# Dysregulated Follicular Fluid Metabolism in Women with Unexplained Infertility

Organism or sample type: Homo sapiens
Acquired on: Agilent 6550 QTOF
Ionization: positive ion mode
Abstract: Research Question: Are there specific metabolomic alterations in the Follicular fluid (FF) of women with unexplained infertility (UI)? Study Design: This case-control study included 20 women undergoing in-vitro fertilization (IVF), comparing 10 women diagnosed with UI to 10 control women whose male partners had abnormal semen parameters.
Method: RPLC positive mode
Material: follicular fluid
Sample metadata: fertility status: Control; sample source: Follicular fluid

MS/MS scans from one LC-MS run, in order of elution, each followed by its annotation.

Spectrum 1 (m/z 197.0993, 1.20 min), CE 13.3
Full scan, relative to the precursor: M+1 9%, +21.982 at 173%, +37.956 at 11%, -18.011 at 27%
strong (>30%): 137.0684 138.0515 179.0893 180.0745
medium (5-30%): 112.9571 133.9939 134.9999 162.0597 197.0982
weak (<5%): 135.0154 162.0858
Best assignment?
Neutral formula C6H14N4O2 ([M+Na]+); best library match Arginine, SMILES NC(N)=NCCCC(N)C(=O)O.
Peaks:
  m/z 137.0684 C5H10N2NaO+
  m/z 138.0515 C5H9NNaO2+
  m/z 179.0893 C6H12N4NaO+
  m/z 197.0982 C6H14N4NaO2+ precursor

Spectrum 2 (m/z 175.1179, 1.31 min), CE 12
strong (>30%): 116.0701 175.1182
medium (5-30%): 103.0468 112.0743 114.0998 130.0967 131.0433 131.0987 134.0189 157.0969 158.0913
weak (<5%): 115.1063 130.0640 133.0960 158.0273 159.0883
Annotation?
The ion is C6H15N4O2+.
Peaks:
  m/z 116.0701 C5H10NO2+
  m/z 130.0967 C5H12N3O+
  m/z 133.0960 C5H13N2O2+
  m/z 158.0913 C6H12N3O2+
  m/z 175.1182 C6H15N4O2+ precursor
Structure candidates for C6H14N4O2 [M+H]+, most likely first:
  Arginine, NC(N)=NCCCC(N)C(=O)O, p=0.43
  none of these, p=0.57

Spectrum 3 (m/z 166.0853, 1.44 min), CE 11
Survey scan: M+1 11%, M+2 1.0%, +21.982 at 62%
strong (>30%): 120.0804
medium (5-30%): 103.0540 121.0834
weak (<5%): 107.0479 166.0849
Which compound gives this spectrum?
The ion is C9H12NO2+.
Peaks:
  m/z 103.0540 C8H7+
  m/z 120.0804 C8H10N+
  m/z 166.0849 C9H12NO2+ precursor

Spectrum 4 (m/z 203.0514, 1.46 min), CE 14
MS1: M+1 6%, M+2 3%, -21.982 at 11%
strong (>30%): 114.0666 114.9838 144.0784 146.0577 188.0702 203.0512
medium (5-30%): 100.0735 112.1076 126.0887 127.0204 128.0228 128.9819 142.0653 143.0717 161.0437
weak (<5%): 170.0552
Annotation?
Unassigned.

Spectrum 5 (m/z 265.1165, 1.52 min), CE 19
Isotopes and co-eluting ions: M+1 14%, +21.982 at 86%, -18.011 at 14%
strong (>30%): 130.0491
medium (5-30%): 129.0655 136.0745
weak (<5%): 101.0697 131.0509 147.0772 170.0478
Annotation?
[M+H]+ of C13H16N2O4: Phenylacetylglutamine, NC(=O)CCC(NC(=O)Cc1ccccc1)C(=O)O. Class: Carboxylic acids and derivatives.
Peaks:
  m/z 129.0655 C5H9N2O2+
  m/z 130.0491 C5H8NO3+
  m/z 136.0745 C8H10NO+
Structure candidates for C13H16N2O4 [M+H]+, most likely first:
  Phenylacetylglutamine, NC(=O)CCC(NC(=O)Cc1ccccc1)C(=O)O, p=0.92
  none of these, p=0.08

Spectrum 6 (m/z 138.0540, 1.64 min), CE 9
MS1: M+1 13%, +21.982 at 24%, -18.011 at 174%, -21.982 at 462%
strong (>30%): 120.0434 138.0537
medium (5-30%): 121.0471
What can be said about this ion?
The ion is C7H8NO2+.
Peaks:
  m/z 120.0434 C7H6NO+
  m/z 138.0537 C7H8NO2+ precursor

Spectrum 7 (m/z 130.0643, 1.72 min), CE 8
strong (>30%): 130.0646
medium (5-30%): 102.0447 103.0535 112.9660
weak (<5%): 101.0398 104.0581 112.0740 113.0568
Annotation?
The ion is C9H8N+.
Peaks:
  m/z 103.0535 C8H7+
  m/z 130.0646 C9H8N+ precursor

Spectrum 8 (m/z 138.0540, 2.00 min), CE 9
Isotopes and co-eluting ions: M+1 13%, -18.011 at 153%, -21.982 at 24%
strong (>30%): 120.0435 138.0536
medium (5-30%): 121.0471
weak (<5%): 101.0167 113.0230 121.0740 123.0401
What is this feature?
The ion is C7H8NO2+.
Peaks:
  m/z 120.0435 C7H6NO+
  m/z 138.0536 C7H8NO2+ precursor

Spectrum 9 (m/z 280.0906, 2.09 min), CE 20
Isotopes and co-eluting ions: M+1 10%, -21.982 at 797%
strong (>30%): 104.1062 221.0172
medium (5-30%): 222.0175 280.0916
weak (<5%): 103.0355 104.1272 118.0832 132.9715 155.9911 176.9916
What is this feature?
[M+Na]+ of C8H20NO6P: Glycero-3-phosphocholine, C[N+](C)(C)CCOP(=O)([O-])OCC(O)CO.
Peaks:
  m/z 104.1062 C5H14NO+ choline
  m/z 176.9916 C3H7NaO5P+
  m/z 221.0172 C5H11NaO6P+
  m/z 280.0916 C8H20NNaO6P+ precursor
Structure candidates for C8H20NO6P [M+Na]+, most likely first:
  Glycero-3-phosphocholine, C[N+](C)(C)CCOP(=O)([O-])OCC(O)CO, p=0.95
  none of these, p=0.05

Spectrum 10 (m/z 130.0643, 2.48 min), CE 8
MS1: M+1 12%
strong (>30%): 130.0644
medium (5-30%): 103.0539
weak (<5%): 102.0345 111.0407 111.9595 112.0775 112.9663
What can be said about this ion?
The ion is C9H8N+.
Peaks:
  m/z 103.0539 C8H7+
  m/z 130.0644 C9H8N+ precursor

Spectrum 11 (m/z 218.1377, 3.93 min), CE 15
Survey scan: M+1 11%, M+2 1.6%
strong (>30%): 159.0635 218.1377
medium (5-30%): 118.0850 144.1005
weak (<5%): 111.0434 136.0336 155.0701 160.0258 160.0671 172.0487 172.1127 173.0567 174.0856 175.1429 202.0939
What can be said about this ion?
The ion is C10H20NO4+.
Peaks:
  m/z 111.0434 C6H7O2+
  m/z 118.0850 C5H12NO2+
  m/z 144.1005 C7H14NO2+
  m/z 159.0635 C7H11O4+
  m/z 218.1377 C10H20NO4+ precursor

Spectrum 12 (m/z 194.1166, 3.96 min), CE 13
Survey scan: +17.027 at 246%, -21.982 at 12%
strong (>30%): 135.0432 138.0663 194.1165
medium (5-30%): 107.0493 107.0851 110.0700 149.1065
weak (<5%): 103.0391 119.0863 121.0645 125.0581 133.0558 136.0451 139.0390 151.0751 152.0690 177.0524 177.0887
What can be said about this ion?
The ion is C11H16NO2+.
Peaks:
  m/z 107.0493 C7H7O+
  m/z 107.0851 C8H11+
  m/z 135.0432 C8H7O2+
  m/z 138.0663 C8H10O2+•
  m/z 152.0690 C8H10NO2+
  m/z 194.1165 C11H16NO2+ precursor

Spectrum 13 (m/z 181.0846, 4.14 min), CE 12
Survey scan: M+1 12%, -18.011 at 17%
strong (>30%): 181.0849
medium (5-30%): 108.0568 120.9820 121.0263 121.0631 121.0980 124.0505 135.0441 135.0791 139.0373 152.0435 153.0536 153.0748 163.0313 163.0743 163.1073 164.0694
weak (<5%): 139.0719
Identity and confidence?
The ion is C10H13O3+.
Peaks:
  m/z 108.0568 C7H8O+•
  m/z 121.0631 C8H9O+
  m/z 124.0505 C7H8O2+•
  m/z 135.0441 C8H7O2+
  m/z 135.0791 C9H11O+
  m/z 139.0373 C7H7O3+
  m/z 153.0536 C8H9O3+
  m/z 163.0743 C10H11O2+
  m/z 181.0849 C10H13O3+ precursor

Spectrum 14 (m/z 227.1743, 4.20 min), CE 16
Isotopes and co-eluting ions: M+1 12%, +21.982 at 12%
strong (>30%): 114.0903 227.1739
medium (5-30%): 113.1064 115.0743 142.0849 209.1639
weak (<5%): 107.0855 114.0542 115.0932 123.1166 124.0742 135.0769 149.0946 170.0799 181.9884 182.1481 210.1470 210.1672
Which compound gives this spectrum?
The ion is C12H23N2O2+.
Peaks:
  m/z 107.0855 C8H11+
  m/z 113.1064 C6H13N2+
  m/z 114.0542 C5H8NO2+
  m/z 114.0903 C6H12NO+
  m/z 115.0743 C6H11O2+
  m/z 124.0742 C7H10NO+
  m/z 142.0849 C7H12NO2+
  m/z 149.0946 C10H13O+
  m/z 209.1639 C12H21N2O+
  m/z 210.1470 C12H20NO2+
  m/z 227.1739 C12H23N2O2+ precursor

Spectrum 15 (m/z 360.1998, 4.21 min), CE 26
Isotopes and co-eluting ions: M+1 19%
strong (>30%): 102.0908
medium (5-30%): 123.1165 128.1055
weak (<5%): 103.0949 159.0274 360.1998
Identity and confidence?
The ion is C17H30NO7+.
Peaks:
  m/z 102.0908 C5H12NO+
  m/z 123.1165 C9H15+
  m/z 128.1055 C7H14NO+
  m/z 360.1998 C17H30NO7+ precursor

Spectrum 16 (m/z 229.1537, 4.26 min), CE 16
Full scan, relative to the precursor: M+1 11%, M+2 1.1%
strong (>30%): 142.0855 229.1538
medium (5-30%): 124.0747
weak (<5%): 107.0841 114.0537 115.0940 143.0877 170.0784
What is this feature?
The ion is C11H21N2O3+.
Peaks:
  m/z 114.0537 C5H8NO2+
  m/z 124.0747 C7H10NO+
  m/z 142.0855 C7H12NO2+
  m/z 229.1538 C11H21N2O3+ precursor
Structure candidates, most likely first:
  Tmap, CC(C(=O)N1CCCC1C(=O)[O-])[N+](C)(C)C as [M]+, p=0.54
  C[N+](C)(C)CCC(=O)N1CCCC1C(=O)O as [M]+ (in silico), p=0.03
  none of these, p=0.43

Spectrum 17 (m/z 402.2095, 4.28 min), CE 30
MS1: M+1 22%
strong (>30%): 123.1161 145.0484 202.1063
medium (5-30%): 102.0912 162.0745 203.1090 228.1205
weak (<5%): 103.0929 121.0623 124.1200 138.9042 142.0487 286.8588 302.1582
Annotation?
C19H32NO8+; most likely C19H31NO8 as [M+H]+. No structure assigned. Class: Carboxylic acids and derivatives.
Peaks:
  m/z 102.0912 C5H12NO+
  m/z 123.1161 C9H15+
  m/z 145.0484 C6H9O4+
  m/z 162.0745 C6H12NO4+
  m/z 202.1063 C9H16NO4+
  m/z 228.1205 C11H18NO4+
Structure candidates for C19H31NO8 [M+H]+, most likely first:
  CC1(C)CC(OC(=O)CCC(=O)O)CC(C)(C)N1CCOC(=O)CCC(=O)O (in silico), p=0.22
  none of these, p=0.78

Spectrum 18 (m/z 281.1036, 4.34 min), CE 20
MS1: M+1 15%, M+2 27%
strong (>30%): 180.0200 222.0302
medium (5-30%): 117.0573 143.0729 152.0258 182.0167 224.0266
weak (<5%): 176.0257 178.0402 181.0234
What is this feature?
The ion is C14H18ClN2O2+.
Peaks:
  m/z 152.0258 C8H7ClN+
  m/z 180.0200 C9H7ClNO+
  m/z 222.0302 C11H9ClNO2+

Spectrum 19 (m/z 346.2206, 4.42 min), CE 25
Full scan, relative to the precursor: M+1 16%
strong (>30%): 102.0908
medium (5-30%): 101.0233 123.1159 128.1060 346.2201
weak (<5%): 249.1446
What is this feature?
C17H32NO6+; most likely C17H31NO6 as [M+H]+. No structure assigned.
Peaks:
  m/z 101.0233 C4H5O3+
  m/z 102.0908 C5H12NO+
  m/z 123.1159 C9H15+
  m/z 128.1060 C7H14NO+
  m/z 346.2201 C17H32NO6+ precursor
Structure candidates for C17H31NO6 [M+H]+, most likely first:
  CC1(C)CC(OC(=O)CCC(=O)OCCO)CC(C)(C)N1CCO (in silico), p=0.16
  CC1(C)CC(OCCOC(=O)CCC(=O)O)CC(C)(C)N1CCO (in silico), p=0.05
  none of these, p=0.79

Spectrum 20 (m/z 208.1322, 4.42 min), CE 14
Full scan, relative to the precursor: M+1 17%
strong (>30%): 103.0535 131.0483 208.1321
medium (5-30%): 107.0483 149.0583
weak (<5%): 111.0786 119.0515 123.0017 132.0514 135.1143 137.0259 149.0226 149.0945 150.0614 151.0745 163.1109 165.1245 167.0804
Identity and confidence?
The ion is C12H18NO2+.
Peaks:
  m/z 103.0535 C8H7+
  m/z 107.0483 C7H7O+
  m/z 131.0483 C9H7O+
  m/z 149.0583 C9H9O2+
  m/z 149.0945 C10H13O+
  m/z 151.0745 C9H11O2+
  m/z 163.1109 C11H15O+
  m/z 208.1321 C12H18NO2+ precursor

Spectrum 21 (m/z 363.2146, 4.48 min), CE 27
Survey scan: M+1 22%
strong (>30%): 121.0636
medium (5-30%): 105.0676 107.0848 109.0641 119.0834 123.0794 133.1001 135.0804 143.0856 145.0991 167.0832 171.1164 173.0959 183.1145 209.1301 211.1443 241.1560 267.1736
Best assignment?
[M+H]+ of C21H30O5: Hydrocortisone, CC12CCC(=O)C=C1CCC1C2C(O)CC2(C)C1CCC2(O)C(=O)CO, or an isomer much like it.
Peaks:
  m/z 107.0848 C8H11+
  m/z 109.0641 C7H9O+
  m/z 121.0636 C8H9O+
  m/z 123.0794 C8H11O+
  m/z 133.1001 C10H13+
  m/z 135.0804 C9H11O+
  m/z 171.1164 C13H15+
  m/z 173.0959 C12H13O+
  m/z 241.1560 C17H21O+
  m/z 267.1736 C19H23O+
Structure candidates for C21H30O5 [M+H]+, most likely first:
  Hydrocortisone, CC12CCC(=O)C=C1CCC1C2C(O)CC2(C)C1CCC2(O)C(=O)CO, p=0.47
  CC12CCC(=O)C=C1CCC1(O)C2CCC2(C)C1CCC2(O)C(=O)CO, p=0.14
  CC12CCC(=O)C=C1CCC1C3CCC(O)(C(=O)CO)C3(C)CCC12O, p=0.08
  18-hydroxycorticosterone, CC12CCC(=O)C=C1CCC1C2C(O)CC2(CO)C(C(=O)CO)CCC12, p=0.06
  6-Hydroxycorticosterone, CC12CCC(=O)C=C1C(O)CC1C2C(O)CC2(C)C(C(=O)CO)CCC12, p=0.03
  none of these, p=0.22

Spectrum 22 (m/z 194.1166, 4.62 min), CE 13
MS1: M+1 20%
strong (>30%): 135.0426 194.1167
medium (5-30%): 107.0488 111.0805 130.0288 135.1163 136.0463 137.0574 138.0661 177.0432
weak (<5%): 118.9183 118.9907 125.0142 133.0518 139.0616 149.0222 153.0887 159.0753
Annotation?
The ion is C11H16NO2+.
Peaks:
  m/z 107.0488 C7H7O+
  m/z 111.0805 C7H11O+
  m/z 135.0426 C8H7O2+
  m/z 135.1163 C10H15+
  m/z 138.0661 C8H10O2+•
  m/z 194.1167 C11H16NO2+ precursor

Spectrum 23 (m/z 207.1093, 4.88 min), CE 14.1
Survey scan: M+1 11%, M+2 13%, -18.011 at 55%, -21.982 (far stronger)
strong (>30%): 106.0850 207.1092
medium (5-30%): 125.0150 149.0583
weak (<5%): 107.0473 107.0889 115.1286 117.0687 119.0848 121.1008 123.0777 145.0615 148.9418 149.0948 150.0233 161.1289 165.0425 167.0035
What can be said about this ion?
The ion is C9H16N2NaO2+. This ion alone may not settle the call.
Peaks:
  m/z 106.0850 C4H12NO2+
  m/z 117.0687 C9H9+
  m/z 119.0848 C9H11+
  m/z 121.1008 C9H13+
  m/z 123.0777 C6H12NaO+
  m/z 145.0615 C8H10NaO+
  m/z 207.1092 C9H16N2NaO2+ precursor

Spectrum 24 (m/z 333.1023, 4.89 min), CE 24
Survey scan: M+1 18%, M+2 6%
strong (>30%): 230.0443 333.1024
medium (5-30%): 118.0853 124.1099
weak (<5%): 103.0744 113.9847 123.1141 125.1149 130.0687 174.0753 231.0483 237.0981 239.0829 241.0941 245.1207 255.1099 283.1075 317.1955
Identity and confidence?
No confident match or formula.

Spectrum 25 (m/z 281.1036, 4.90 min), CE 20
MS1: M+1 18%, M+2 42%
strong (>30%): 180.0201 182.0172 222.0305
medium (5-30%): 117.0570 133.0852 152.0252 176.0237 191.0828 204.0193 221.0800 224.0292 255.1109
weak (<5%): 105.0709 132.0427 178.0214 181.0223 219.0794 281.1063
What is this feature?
The ion is C14H18ClN2O2+. Class: Carboxylic acids and derivatives.
Peaks:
  m/z 152.0252 C8H7ClN+
  m/z 180.0201 C9H7ClNO+
  m/z 204.0193 C11H7ClNO+
  m/z 222.0305 C11H9ClNO2+
  m/z 281.1063 C14H18ClN2O2+ precursor

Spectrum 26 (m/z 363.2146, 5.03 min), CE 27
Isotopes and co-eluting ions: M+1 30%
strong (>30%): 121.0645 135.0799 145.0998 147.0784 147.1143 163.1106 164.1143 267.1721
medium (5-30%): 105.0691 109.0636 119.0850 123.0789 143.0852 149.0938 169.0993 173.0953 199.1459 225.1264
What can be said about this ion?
[M+H]+ of C21H30O5: Hydrocortisone, CC12CCC(=O)C=C1CCC1C2C(O)CC2(C)C1CCC2(O)C(=O)CO, or an isomer much like it.
Peaks:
  m/z 105.0691 C8H9+
  m/z 109.0636 C7H9O+
  m/z 119.0850 C9H11+
  m/z 121.0645 C8H9O+
  m/z 123.0789 C8H11O+
  m/z 135.0799 C9H11O+
  m/z 143.0852 C11H11+
  m/z 145.0998 C11H13+
  m/z 163.1106 C11H15O+
  m/z 169.0993 C13H13+
  m/z 173.0953 C12H13O+
  m/z 199.1459 C15H19+
  m/z 267.1721 C19H23O+
Structure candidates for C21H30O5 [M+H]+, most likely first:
  Hydrocortisone, CC12CCC(=O)C=C1CCC1C2C(O)CC2(C)C1CCC2(O)C(=O)CO, p=0.35
  CC12CCC(=O)C=C1CCC1(O)C2CCC2(C)C1CCC2(O)C(=O)CO, p=0.10
  18-hydroxycorticosterone, CC12CCC(=O)C=C1CCC1C2C(O)CC2(CO)C(C(=O)CO)CCC12, p=0.06
  17,19,21-Trihydroxypregn-4-ene-3,20-dione, CC12CCC3C(CCC4=CC(=O)CCC43CO)C1CCC2(O)C(=O)CO, p=0.04
  none of these, p=0.45

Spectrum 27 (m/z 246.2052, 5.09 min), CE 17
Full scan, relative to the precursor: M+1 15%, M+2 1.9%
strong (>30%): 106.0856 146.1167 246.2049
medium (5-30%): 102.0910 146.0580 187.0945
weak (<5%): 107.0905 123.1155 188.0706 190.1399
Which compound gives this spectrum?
C13H28NO3+; most likely C13H27NO3 as [M+H]+. No structure assigned.
Peaks:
  m/z 102.0910 C5H12NO+
  m/z 106.0856 C4H12NO2+
  m/z 123.1155 C9H15+
  m/z 146.1167 C7H16NO2+
  m/z 246.2049 C13H28NO3+ precursor
Structure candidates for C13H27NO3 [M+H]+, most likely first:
  CC1(C)CC(O)CC(C)(C)N1CCOCCO (in silico), p=0.17
  CC(C)(O)CON1C(C)(C)CC(O)CC1(C)C, p=0.09
  none of these, p=0.74

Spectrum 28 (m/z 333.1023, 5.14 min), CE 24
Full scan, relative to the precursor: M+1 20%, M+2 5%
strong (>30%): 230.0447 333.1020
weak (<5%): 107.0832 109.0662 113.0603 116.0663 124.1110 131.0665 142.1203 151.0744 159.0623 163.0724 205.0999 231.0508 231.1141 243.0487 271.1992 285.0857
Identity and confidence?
Unassigned.

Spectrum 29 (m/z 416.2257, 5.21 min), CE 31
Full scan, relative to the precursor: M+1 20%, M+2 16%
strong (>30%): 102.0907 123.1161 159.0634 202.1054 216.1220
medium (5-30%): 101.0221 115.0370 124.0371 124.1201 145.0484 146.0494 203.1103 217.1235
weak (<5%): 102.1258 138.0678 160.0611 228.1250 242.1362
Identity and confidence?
C20H34NO8+; most likely C20H33NO8 as [M+H]+. No structure assigned.
Peaks:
  m/z 101.0221 C4H5O3+
  m/z 102.0907 C5H12NO+
  m/z 123.1161 C9H15+
  m/z 145.0484 C6H9O4+
  m/z 159.0634 C7H11O4+
  m/z 202.1054 C9H16NO4+
  m/z 216.1220 C10H18NO4+
  m/z 242.1362 C12H20NO4+
Structure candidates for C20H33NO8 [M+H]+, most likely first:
  COC(=O)CCC(=O)OCCN1C(C)(C)CC(OC(=O)CCC(=O)O)CC1(C)C (in silico), p=0.17
  none of these, p=0.83
